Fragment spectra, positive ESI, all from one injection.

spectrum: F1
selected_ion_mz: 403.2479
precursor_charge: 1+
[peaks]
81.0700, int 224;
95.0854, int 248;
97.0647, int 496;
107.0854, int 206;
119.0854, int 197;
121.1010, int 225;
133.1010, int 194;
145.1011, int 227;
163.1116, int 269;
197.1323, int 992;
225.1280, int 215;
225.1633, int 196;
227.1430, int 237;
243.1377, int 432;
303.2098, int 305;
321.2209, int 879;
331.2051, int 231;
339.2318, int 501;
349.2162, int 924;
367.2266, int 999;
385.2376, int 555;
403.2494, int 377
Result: C24H35O5+; most likely C24H34O5 as [M+H]+. No structure assigned. Class: Steroids and steroid derivatives. Estimated probability 0.87. Elutes at 4.2 min.
Ranked candidates for C24H34O5 [M+H]+: 7alpha-Hydroxy-3,12-dioxochol-4-en-24-oic Acid, CC(CCC(=O)O)C1CCC2C3C(O)CC4=CC(=O)CCC4(C)C3CC(=O)C12C 10%; CC12C(=O)CC3C(C(=O)CC4(C)CC(=O)CCC34C)C1CCC2CCCC(=O)O 4%; 3,12,15-Trioxo-5beta-cholan-24-oic Acid, CC(CCC(=O)O)C1CC(=O)C2C3CCC4CC(=O)CCC4(C)C3CC(=O)C12C 3%; CC(CCC(=O)O)C1CCC2C3CCC4=C(O)C(=O)CCC4(C)C3CC(=O)C12C 3%; none of these 80%
Peaks: 81.0700 = C6H9+; 95.0854 = C7H11+; 97.0647 = C6H9O+; 107.0854 = C8H11+; 119.0854 = C9H11+; 145.1011 = C11H13+; 163.1116 = C11H15O+; 197.1323 = C15H17+; 225.1280 = C16H17O+ (loss of C8H18O4); 225.1633 = C17H21+ (loss of C7H14O5); 227.1430 = C16H19O+ (loss of C8H16O4); 243.1377 = C16H19O2+ (loss of C8H16O3); 303.2098 = C23H27+ (loss of CH8O5); 321.2209 = C23H29O+ (loss of CH6O4); 331.2051 = C24H27O+ (loss of H8O4); 339.2318 = C23H31O2+ (loss of CH2O2 + H2O); 349.2162 = C24H29O2+ (loss of 3 H2O); 367.2266 = C24H31O3+ (loss of 2 H2O); 385.2376 = C24H33O4+ (loss of H2O); 403.2494 = C24H35O5+ precursor

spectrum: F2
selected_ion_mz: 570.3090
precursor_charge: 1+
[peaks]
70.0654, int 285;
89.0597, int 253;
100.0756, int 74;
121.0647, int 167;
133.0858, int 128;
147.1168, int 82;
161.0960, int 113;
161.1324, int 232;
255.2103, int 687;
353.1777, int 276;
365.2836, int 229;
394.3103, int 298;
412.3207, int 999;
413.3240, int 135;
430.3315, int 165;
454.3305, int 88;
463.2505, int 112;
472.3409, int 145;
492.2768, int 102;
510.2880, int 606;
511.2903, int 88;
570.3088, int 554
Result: C29H48NO8S+; most likely C29H47NO8S as [M+H]+. No structure assigned. Class: Steroids and steroid derivatives. Estimated probability 0.93. Elutes at 4.2 min.
Peaks: 70.0654 = C4H8N+; 100.0756 = C5H10NO+; 121.0647 = C8H9O+; 147.1168 = C11H15+; 161.0960 = C11H13O+; 161.1324 = C12H17+; 255.2103 = C19H27+; 353.1777 = C19H29O4S+; 365.2836 = C26H37O+; 394.3103 = C27H40NO+ (loss of C2H8O7S); 412.3207 = C27H42NO2+ (loss of C2H6O6S); 430.3315 = C27H44NO3+ (loss of C2H4O5S); 463.2505 = C26H39O5S+ (loss of C3H9NO3); 472.3409 = C29H46NO4+ (loss of H2O4S); 492.2768 = C27H42NO5S+ (loss of C2H6O3); 510.2880 = C27H44NO6S+ (loss of C2H4O2); 570.3088 = C29H48NO8S+ precursor

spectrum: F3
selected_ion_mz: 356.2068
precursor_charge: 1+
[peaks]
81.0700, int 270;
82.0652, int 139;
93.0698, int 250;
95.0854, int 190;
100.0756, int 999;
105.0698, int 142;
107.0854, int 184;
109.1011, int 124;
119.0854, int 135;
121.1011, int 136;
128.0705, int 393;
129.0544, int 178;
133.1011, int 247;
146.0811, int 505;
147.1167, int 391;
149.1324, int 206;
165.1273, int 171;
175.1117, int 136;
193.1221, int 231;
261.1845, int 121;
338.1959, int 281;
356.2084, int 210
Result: Formula only (level 4): ion C18H30NO6+; adduct uncertain. Elutes at 4.3 min.
Peaks: 81.0700 = C6H9+; 82.0652 = C5H8N+; 93.0698 = C7H9+; 95.0854 = C7H11+; 100.0756 = C5H10NO+; 105.0698 = C8H9+; 107.0854 = C8H11+; 109.1011 = C8H13+; 119.0854 = C9H11+; 128.0705 = C6H10NO2+; 129.0544 = C6H9O3+; 146.0811 = C6H12NO3+; 147.1167 = C11H15+; 149.1324 = C11H17+; 165.1273 = C11H17O+ (loss of C7H13NO5); 175.1117 = C12H15O+ (loss of C6H15NO5); 193.1221 = C12H17O2+ (loss of C6H13NO4); 261.1845 = C17H25O2+ (loss of CH5NO4); 338.1959 = C18H28NO5+ (loss of H2O); 356.2084 = C18H30NO6+ precursor

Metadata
Source: Homo sapiens
Mass spectrometer: Q Exactive
Study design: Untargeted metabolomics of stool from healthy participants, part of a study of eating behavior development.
Method: C18 RP-UHPLC, Q Exactive, positive mode
Extract: ethanol-water (9:1)
Clinical group: healthy
Material: stool
Data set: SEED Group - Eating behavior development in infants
